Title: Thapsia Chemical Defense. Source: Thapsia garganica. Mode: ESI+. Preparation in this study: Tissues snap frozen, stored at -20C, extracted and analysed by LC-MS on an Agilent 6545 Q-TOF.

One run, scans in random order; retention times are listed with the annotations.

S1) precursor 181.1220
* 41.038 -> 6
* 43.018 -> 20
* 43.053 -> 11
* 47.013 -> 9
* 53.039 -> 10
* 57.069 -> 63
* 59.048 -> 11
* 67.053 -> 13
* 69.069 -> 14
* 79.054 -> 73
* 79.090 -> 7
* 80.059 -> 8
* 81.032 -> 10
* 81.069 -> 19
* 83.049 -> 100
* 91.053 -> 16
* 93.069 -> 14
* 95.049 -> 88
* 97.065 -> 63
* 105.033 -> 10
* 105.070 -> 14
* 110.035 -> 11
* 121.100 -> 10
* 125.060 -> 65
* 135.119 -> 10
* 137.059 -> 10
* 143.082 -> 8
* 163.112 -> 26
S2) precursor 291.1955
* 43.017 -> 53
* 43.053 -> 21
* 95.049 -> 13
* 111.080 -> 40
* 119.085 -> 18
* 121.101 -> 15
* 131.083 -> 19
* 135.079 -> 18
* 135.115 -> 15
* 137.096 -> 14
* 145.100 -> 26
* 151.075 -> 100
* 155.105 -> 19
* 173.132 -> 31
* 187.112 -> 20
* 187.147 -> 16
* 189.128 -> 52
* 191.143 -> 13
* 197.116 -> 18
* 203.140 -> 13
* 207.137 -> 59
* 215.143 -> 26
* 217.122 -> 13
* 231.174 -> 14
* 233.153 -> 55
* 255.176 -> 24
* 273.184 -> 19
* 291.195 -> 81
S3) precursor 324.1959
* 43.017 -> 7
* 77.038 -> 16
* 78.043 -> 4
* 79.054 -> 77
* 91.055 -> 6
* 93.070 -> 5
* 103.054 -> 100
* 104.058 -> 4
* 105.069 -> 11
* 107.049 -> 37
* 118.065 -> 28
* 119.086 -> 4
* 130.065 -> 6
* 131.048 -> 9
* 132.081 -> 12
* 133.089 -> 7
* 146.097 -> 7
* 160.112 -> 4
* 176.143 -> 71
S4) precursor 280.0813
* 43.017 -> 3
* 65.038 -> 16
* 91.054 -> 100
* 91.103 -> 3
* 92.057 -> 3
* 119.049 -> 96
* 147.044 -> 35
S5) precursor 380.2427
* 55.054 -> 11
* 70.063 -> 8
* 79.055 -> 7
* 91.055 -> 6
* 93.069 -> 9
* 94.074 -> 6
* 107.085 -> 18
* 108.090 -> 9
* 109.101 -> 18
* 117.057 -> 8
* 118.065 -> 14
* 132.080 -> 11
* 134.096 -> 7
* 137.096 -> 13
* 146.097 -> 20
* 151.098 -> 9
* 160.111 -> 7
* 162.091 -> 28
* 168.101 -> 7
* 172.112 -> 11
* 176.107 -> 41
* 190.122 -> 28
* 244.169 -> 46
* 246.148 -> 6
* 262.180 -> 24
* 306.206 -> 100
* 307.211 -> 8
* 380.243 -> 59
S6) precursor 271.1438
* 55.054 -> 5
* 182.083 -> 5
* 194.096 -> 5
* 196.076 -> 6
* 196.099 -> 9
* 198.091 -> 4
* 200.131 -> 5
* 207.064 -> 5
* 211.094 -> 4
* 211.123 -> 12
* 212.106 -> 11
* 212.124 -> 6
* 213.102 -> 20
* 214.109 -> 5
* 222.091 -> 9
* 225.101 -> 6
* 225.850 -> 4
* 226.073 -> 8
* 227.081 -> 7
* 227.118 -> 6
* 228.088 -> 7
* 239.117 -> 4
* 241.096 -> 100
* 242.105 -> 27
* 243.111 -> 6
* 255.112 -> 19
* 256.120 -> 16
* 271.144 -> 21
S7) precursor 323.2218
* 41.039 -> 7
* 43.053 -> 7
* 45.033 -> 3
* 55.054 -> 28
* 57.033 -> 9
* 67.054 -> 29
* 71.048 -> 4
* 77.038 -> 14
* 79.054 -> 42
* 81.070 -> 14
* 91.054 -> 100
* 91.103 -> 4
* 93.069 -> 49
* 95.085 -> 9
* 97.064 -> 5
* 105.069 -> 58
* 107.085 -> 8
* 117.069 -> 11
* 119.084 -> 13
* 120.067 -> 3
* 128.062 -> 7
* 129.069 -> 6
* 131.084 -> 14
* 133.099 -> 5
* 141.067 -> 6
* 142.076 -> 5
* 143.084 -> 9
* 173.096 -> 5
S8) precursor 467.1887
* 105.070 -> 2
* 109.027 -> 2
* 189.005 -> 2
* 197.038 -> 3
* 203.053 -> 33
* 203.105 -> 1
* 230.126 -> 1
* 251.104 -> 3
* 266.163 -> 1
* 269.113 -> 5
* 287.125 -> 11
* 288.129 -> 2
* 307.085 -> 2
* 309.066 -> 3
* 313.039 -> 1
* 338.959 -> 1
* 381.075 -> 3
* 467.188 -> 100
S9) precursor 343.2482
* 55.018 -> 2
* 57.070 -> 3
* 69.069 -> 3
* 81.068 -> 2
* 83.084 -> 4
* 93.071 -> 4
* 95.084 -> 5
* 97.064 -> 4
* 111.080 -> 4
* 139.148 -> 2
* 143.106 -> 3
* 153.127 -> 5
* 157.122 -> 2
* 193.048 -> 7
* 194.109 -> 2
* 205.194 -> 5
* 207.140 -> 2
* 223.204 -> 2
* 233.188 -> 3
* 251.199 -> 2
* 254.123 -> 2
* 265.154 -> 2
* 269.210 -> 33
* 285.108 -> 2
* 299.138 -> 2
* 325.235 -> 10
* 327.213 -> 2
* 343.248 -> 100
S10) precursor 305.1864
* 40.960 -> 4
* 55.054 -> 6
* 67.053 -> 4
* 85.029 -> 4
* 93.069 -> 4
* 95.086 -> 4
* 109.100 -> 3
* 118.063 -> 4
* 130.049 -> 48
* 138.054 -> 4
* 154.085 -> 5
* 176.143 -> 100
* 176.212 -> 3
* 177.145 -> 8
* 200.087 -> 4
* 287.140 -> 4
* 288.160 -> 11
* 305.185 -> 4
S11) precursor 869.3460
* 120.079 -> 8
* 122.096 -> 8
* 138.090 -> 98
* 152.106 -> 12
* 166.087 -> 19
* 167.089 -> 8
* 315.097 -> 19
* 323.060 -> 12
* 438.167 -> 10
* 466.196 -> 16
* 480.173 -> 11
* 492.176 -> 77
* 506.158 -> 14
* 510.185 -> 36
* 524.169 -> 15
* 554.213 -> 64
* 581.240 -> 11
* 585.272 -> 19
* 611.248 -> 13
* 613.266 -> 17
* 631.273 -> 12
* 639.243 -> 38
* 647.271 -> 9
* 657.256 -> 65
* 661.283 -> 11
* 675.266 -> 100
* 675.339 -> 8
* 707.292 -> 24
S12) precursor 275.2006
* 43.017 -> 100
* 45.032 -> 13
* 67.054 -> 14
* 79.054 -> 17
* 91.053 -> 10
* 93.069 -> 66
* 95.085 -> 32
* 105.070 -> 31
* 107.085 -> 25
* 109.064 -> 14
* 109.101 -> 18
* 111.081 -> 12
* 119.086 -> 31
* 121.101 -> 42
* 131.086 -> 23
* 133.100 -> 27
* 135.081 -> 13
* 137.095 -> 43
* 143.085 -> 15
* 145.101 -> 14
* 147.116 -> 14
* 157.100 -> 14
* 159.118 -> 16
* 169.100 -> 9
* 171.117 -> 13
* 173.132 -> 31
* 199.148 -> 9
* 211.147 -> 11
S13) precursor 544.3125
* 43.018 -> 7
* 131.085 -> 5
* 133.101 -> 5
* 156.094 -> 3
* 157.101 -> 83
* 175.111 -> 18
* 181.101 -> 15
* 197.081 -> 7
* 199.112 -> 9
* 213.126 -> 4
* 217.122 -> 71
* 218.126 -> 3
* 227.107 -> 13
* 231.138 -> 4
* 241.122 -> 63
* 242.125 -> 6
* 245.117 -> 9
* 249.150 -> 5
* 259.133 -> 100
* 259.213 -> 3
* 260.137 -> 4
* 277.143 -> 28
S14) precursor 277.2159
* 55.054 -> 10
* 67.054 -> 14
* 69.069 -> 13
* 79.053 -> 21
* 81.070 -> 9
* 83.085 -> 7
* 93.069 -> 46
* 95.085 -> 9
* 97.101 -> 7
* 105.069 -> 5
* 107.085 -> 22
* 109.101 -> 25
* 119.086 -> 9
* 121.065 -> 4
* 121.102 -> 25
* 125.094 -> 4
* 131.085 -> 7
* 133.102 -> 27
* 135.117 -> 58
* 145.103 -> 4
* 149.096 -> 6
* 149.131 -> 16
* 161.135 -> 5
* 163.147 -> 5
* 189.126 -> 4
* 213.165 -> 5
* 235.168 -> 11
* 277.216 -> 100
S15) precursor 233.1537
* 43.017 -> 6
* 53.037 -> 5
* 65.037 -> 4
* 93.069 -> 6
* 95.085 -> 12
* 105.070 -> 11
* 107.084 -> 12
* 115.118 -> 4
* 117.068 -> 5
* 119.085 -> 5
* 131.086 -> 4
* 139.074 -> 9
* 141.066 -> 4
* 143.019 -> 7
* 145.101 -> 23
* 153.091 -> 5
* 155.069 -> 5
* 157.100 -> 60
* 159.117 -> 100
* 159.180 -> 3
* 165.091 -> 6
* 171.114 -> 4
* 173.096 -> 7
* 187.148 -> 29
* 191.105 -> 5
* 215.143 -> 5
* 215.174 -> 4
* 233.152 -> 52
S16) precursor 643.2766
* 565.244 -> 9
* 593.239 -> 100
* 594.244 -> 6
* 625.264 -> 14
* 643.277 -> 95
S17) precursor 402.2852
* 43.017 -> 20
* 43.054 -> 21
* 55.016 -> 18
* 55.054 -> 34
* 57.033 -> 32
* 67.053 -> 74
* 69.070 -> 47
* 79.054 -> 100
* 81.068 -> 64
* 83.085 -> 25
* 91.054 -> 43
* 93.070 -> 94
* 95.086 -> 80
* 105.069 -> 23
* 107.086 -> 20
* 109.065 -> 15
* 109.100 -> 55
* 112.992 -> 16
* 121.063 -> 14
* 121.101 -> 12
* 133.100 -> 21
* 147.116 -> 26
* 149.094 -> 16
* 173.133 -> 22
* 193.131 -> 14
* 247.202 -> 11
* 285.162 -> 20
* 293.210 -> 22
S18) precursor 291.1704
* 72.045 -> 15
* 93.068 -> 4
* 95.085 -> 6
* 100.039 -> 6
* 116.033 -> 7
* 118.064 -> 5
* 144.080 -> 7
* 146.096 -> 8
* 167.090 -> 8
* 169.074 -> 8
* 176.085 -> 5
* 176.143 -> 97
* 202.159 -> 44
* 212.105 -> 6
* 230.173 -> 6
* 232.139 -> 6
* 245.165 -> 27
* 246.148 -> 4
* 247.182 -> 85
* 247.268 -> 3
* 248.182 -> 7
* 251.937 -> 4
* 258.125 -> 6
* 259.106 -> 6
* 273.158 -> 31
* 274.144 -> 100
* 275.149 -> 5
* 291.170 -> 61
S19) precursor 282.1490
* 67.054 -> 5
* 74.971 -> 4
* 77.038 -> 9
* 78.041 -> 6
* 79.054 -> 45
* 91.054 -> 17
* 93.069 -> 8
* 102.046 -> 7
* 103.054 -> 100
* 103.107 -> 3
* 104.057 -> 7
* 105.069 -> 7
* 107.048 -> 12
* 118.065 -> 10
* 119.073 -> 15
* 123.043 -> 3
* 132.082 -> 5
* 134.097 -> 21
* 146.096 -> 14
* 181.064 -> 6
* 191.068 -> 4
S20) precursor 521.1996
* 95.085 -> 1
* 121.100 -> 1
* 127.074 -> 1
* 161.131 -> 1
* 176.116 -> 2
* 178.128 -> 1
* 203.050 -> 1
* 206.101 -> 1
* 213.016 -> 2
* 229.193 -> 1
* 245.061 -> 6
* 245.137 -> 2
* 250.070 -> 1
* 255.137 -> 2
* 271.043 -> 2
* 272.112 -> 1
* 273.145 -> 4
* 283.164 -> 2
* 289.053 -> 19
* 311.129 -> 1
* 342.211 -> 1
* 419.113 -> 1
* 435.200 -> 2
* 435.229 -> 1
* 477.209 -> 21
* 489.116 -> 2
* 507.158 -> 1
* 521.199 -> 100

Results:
S1 (181.1220): The ion is C11H17O2+. Retention time: 1.42 min.
Peaks: 41.038 = C3H5+ | 43.018 = C2H3O+ | 43.053 = C3H7+ | 47.013 = CH3O2+ | 53.039 = C4H5+ | 57.069 = C4H9+ | 59.048 = C3H7O+ | 67.053 = C5H7+ | 69.069 = C5H9+ | 79.054 = C6H7+ | 81.032 = C5H5O+ | 81.069 = C6H9+ | 83.049 = C5H7O+ (C6H10O lost) | 93.069 = C7H9+ (C4H8O2 lost) | 95.049 = C6H7O+ (C5H10O lost) | 97.065 = C6H9O+ (C5H8O lost) | 105.070 = C8H9+ (C3H8O2 lost) | 121.100 = C9H13+ (C2H4O2 lost) | 125.060 = C7H9O2+ (C4H8 lost) | 137.059 = C8H9O2+ (C3H8 lost) | 163.112 = C11H15O+ (H2O lost)
S2 (291.1955): The ion is C18H27O3+. Retention time: 1.84 min.
Peaks: 43.017 = C2H3O+ | 43.053 = C3H7+ | 95.049 = C6H7O+ | 111.080 = C7H11O+ | 119.085 = C9H11+ | 121.101 = C9H13+ | 135.079 = C9H11O+ | 135.115 = C10H15+ | 137.096 = C9H13O+ | 145.100 = C11H13+ | 151.075 = C9H11O2+ | 155.105 = C9H15O2+ | 173.132 = C13H17+ | 187.112 = C13H15O+ | 187.147 = C14H19+ | 189.128 = C13H17O+ | 191.143 = C13H19O+ | 197.116 = C11H17O3+ (C7H10 lost) | 207.137 = C13H19O2+ (C5H8O lost) | 215.143 = C15H19O+ (C3H8O2 lost) | 217.122 = C14H17O2+ (C4H10O lost) | 231.174 = C16H23O+ (C2H4O2 lost) | 233.153 = C15H21O2+ (C3H6O lost) | 255.176 = C18H23O+ (2 H2O lost) | 273.184 = C18H25O2+ (H2O lost) | 291.195 = C18H27O3+ (precursor)
S3 (324.1959): The ion is C21H26NO2+. Retention time: 1.65 min.
Peaks: 43.017 = C2H3O+ | 77.038 = C6H5+ | 79.054 = C6H7+ | 91.055 = C7H7+ | 93.070 = C7H9+ | 103.054 = C8H7+ | 105.069 = C8H9+ | 107.049 = C7H7O+ | 118.065 = C8H8N+ | 130.065 = C9H8N+ | 131.048 = C9H7O+ | 132.081 = C9H10N+ | 160.112 = C11H14N+ | 176.143 = C12H18N+
S4 (280.0813): The ion is C13H14NO6+. Likely class: Carboxylic acids and derivatives. Estimated probability 0.99. Retention time: 1.28 min.
Peaks: 65.038 = C5H5+ | 91.054 = C7H7+ | 119.049 = C8H7O+ | 147.044 = C9H7O2+
S5 (380.2427): C21H34NO5+; most likely C21H33NO5 as [M+H]+. No structure assigned. Retention time: 1.37 min.
Peaks: 55.054 = C4H7+ | 79.055 = C6H7+ | 91.055 = C7H7+ | 93.069 = C7H9+ | 107.085 = C8H11+ | 109.101 = C8H13+ | 118.065 = C8H8N+ | 132.080 = C9H10N+ | 134.096 = C9H12N+ | 137.096 = C9H13O+ | 146.097 = C10H12N+ | 160.111 = C11H14N+ | 162.091 = C10H12NO+ | 168.101 = C9H14NO2+ | 172.112 = C12H14N+ | 176.107 = C11H14NO+ | 190.122 = C12H16NO+ | 244.169 = C16H22NO+ | 246.148 = C15H20NO2+ | 262.180 = C16H24NO2+ | 306.206 = C18H28NO3+ (C3H6O2 lost) | 380.243 = C21H34NO5+ (precursor)
S6 (271.1438): C16H19N2O2+; most likely C16H18N2O2 as [M+H]+. No structure assigned. Retention time: 1.97 min.
Peaks: 55.054 = C4H7+ | 194.096 = C14H12N+ (C2H7NO2 lost) | 196.076 = C13H10NO+ (C3H9NO lost) | 198.091 = C13H12NO+ (C3H7NO lost) | 211.123 = C14H15N2+ (C2H4O2 lost) | 212.106 = C14H14NO+ (C2H5NO lost) | 213.102 = C13H13N2O+ (C3H6O lost) | 222.091 = C15H12NO+ (CH7NO lost) | 225.101 = C14H13N2O+ (C2H6O lost) | 227.081 = C13H11N2O2+ (C3H8 lost) | 227.118 = C14H15N2O+ (C2H4O lost) | 239.117 = C15H15N2O+ (CH4O lost) | 241.096 = C14H13N2O2+ (C2H6 lost) | 242.105 = C14H14N2O2+• | 243.111 = C14H15N2O2+ (C2H4 lost) | 255.112 = C15H15N2O2+ (CH4 lost) | 256.120 = C15H16N2O2+• | 271.144 = C16H19N2O2+ (precursor)
S7 (323.2218): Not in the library, but it fragments like Oxandrolone (CC12COC(=O)CC1CCC1C2CCC2(C)C1CCC2(C)O) offset by +15.9949 = +O. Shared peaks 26, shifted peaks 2. Ion C19H31O4+, neutral C19H30O4. Likely change: an extra oxygen (hydroxylated or oxidized form). The formula is firmer than the structure. Retention time: 1.92 min.
Peaks: 55.054 = C4H7+ | 67.054 = C5H7+ | 71.048 = C4H7O+ | 77.038 = C6H5+ | 79.054 = C6H7+ | 81.070 = C6H9+ | 91.054 = C7H7+ | 93.069 = C7H9+ | 95.085 = C7H11+ | 97.064 = C6H9O+ | 105.069 = C8H9+ | 107.085 = C8H11+ | 117.069 = C9H9+ | 119.084 = C9H11+ | 129.069 = C10H9+ | 143.084 = C11H11+ | 173.096 = C12H13O+
S8 (467.1887): C21H32NaO10+; most likely C21H32O10 as [M+Na]+. No structure assigned. Estimated probability 0.92. Retention time: 0.99 min.
Peaks: 105.070 = C8H9+ | 109.027 = C6H5O2+ | 203.053 = C6H12NaO6+ | 269.113 = C15H18NaO3+ | 287.125 = C15H20NaO4+ | 467.188 = C21H32NaO10+ (precursor)
S9 (343.2482): Tentative composition C19H35O5+. Estimated probability 0.83. Retention time: 2.13 min.
Peaks: 55.018 = C3H3O+ | 57.070 = C4H9+ | 69.069 = C5H9+ | 83.084 = C6H11+ | 95.084 = C7H11+ | 97.064 = C6H9O+ | 111.080 = C7H11O+ | 139.148 = C10H19+ | 143.106 = C8H15O2+ | 153.127 = C10H17O+ | 157.122 = C9H17O2+ | 205.194 = C15H25+ | 223.204 = C15H27O+ | 233.188 = C16H25O+ | 251.199 = C16H27O2+ (C3H8O3 lost) | 269.210 = C16H29O3+ (C3H6O2 lost) | 325.235 = C19H33O4+ (H2O lost) | 343.248 = C19H35O5+ (precursor)
Ranked candidates for C19H34O5 [M+H]+: 0.31 2-(hydroxymethyl)-1,4-dioxacycloicosane-5,20-dione, O=C1CCCCCCCCCCCCCCC(=O)OC(CO)CO1 | 0.06 3-hydroxy-1,5-dioxacyclohenicosane-6,21-dione, O=C1CCCCCCCCCCCCCCC(=O)OCC(O)CO1 | 0.03 CCOC(=O)C(C)(C)CCCCCC(=O)CCCC(C)(C)C(=O)O (in silico) | 0.60 not listed
S10 (305.1864): C17H25N2O3+; most likely C17H24N2O3 as [M+H]+. No structure assigned. Likely class: Carboxylic acids and derivatives. Retention time: 1.43 min.
Peaks: 55.054 = C4H7+ | 130.049 = C5H8NO3+ | 176.143 = C12H18N+ | 288.160 = C17H22NO3+ (NH3 lost) | 305.185 = C17H25N2O3+ (precursor)
Ranked candidates for C17H24N2O3 [M+H]+: 0.13 NC(CCC(=O)Nc1ccc(C2CCCCC2)cc1)C(=O)O (in silico) | 0.87 not listed
S11 (869.3460): C42H53N4O16+; most likely C42H52N4O16 as [M+H]+. No structure assigned. Likely class: Tetrapyrroles and derivatives. Retention time: 1.55 min.
Peaks: 122.096 = C8H12N+ | 138.090 = C8H12NO+ | 152.106 = C9H14NO+ | 166.087 = C9H12NO2+ | 315.097 = C16H15N2O5+ | 466.196 = C25H28N3O6+ | 506.158 = C19H28N3O13+ | 510.185 = C26H28N3O8+ | 639.243 = C34H39O12+ | 707.292 = C36H43N4O11+
S12 (275.2006): C18H27O2+; most likely C18H26O2 as [M+H]+. No structure assigned. Estimated probability 0.79. Retention time: 2.10 min.
Peaks: 43.017 = C2H3O+ | 45.032 = C2H5O+ | 67.054 = C5H7+ | 79.054 = C6H7+ | 91.053 = C7H7+ | 93.069 = C7H9+ | 95.085 = C7H11+ | 105.070 = C8H9+ | 107.085 = C8H11+ | 109.064 = C7H9O+ | 109.101 = C8H13+ | 111.081 = C7H11O+ | 119.086 = C9H11+ | 121.101 = C9H13+ | 131.086 = C10H11+ | 133.100 = C10H13+ | 135.081 = C9H11O+ | 137.095 = C9H13O+ | 143.085 = C11H11+ | 145.101 = C11H13+ | 147.116 = C11H15+ | 157.100 = C12H13+ | 171.117 = C13H15+ | 173.132 = C13H17+ | 199.148 = C15H19+ (C3H8O2 lost) | 211.147 = C16H19+ (C2H8O2 lost)
Ranked candidates for C18H26O2 [M+H]+: 0.15 CC(=O)C=CC=C(C)C=CC12OC1(C)CCCC2(C)C | 0.05 CC(=O)CCC=C(C)C=CC1=C(C)C(=O)CCC1(C)C | 0.80 not listed
S13 (544.3125): C27H46NO10+; most likely C27H42O10 as [M+NH4]+. No structure assigned. Estimated probability 0.96. Retention time: 2.95 min.
Peaks: 43.018 = C2H3O+ | 131.085 = C10H11+ | 133.101 = C10H13+ | 157.101 = C12H13+ | 175.111 = C12H15O+ | 181.101 = C14H13+ | 197.081 = C10H13O4+ | 199.112 = C14H15O+ | 217.122 = C14H17O2+ | 227.107 = C15H15O2+ | 241.122 = C16H17O2+ | 245.117 = C15H17O3+ | 249.150 = C15H21O3+ | 259.133 = C16H19O3+ | 277.143 = C16H21O4+
S14 (277.2159): The ion is C18H29O2+. Retention time: 2.64 min.
Peaks: 55.054 = C4H7+ | 67.054 = C5H7+ | 69.069 = C5H9+ | 79.053 = C6H7+ | 81.070 = C6H9+ | 83.085 = C6H11+ | 93.069 = C7H9+ | 95.085 = C7H11+ | 97.101 = C7H13+ | 105.069 = C8H9+ | 107.085 = C8H11+ | 109.101 = C8H13+ | 119.086 = C9H11+ | 121.065 = C8H9O+ | 121.102 = C9H13+ | 131.085 = C10H11+ | 133.102 = C10H13+ | 135.117 = C10H15+ | 149.096 = C10H13O+ | 149.131 = C11H17+ | 163.147 = C12H19+ | 189.126 = C13H17O+ (C5H12O lost) | 213.165 = C16H21+ (C2H8O2 lost) | 235.168 = C15H23O2+ (C3H6 lost) | 277.216 = C18H29O2+ (precursor)
S15 (233.1537): The ion is C15H21O2+. Estimated probability 1.00. Retention time: 1.55 min.
Peaks: 43.017 = C2H3O+ | 53.037 = C4H5+ | 93.069 = C7H9+ | 95.085 = C7H11+ | 105.070 = C8H9+ | 107.084 = C8H11+ | 117.068 = C9H9+ | 119.085 = C9H11+ | 139.074 = C8H11O2+ (C7H10 lost) | 145.101 = C11H13+ (C4H8O2 lost) | 153.091 = C9H13O2+ (C6H8 lost) | 157.100 = C12H13+ (C3H8O2 lost) | 159.117 = C12H15+ (C3H6O2 lost) | 165.091 = C10H13O2+ (C5H8 lost) | 173.096 = C12H13O+ (C3H8O lost) | 187.148 = C14H19+ (CH2O2 lost) | 215.143 = C15H19O+ (H2O lost) | 233.152 = C15H21O2+ (precursor)
S16 (643.2766): C35H39N4O8+; most likely C35H38N4O8 as [M+H]+. No structure assigned. Likely class: Tetrapyrroles and derivatives. Retention time: 2.50 min.
Peaks: 565.244 = C33H33N4O5+ (C2H6O3 lost) | 593.239 = C34H33N4O6+ (CH6O2 lost) | 625.264 = C35H37N4O7+ (H2O lost) | 643.277 = C35H39N4O8+ (precursor)
S17 (402.2852): Tentative composition C21H40NO6+. Estimated probability 0.80. Retention time: 2.56 min.
Peaks: 43.017 = C2H3O+ | 43.054 = C3H7+ | 55.054 = C4H7+ | 57.033 = C3H5O+ | 67.053 = C5H7+ | 69.070 = C5H9+ | 79.054 = C6H7+ | 83.085 = C6H11+ | 91.054 = C7H7+ | 93.070 = C7H9+ | 95.086 = C7H11+ | 105.069 = C8H9+ | 107.086 = C8H11+ | 109.065 = C7H9O+ | 109.100 = C8H13+ | 121.101 = C9H13+ | 133.100 = C10H13+ | 147.116 = C11H15+ | 173.133 = C13H17+ | 293.210 = C18H29O3+
S18 (291.1704): The ion is C16H23N2O3+. Retention time: 1.43 min.
Peaks: 72.045 = C3H6NO+ | 95.085 = C7H11+ | 100.039 = C4H6NO2+ | 118.064 = C8H8N+ | 144.080 = C10H10N+ | 146.096 = C10H12N+ | 176.143 = C12H18N+ | 202.159 = C14H20N+ (C2H3NO3 lost) | 212.105 = C14H14NO+ (C2H9NO2 lost) | 245.165 = C15H21N2O+ (CH2O2 lost) | 246.148 = C15H20NO2+ (CH3NO lost) | 273.158 = C16H21N2O2+ (H2O lost) | 274.144 = C16H20NO3+ (NH3 lost) | 291.170 = C16H23N2O3+ (precursor)
S19 (282.1490): The ion is C18H20NO2+. Retention time: 1.53 min.
Peaks: 67.054 = C5H7+ | 77.038 = C6H5+ | 79.054 = C6H7+ | 91.054 = C7H7+ | 93.069 = C7H9+ | 103.054 = C8H7+ | 105.069 = C8H9+ | 107.048 = C7H7O+ | 118.065 = C8H8N+ | 119.073 = C8H9N+• | 134.097 = C9H12N+ | 146.096 = C10H12N+ | 181.064 = C13H9O+
S20 (521.1996): C24H34NaO11+; most likely C24H34O11 as [M+Na]+. No structure assigned. Estimated probability 0.91. Retention time: 1.57 min.
Peaks: 95.085 = C7H11+ | 121.100 = C9H13+ | 127.074 = C7H11O2+ | 161.131 = C12H17+ | 213.016 = C10H6NaO4+ | 273.145 = C15H22NaO3+ | 283.164 = C17H24NaO2+ | 477.209 = C23H34NaO9+ (CO2 lost) | 521.199 = C24H34NaO11+ (precursor)
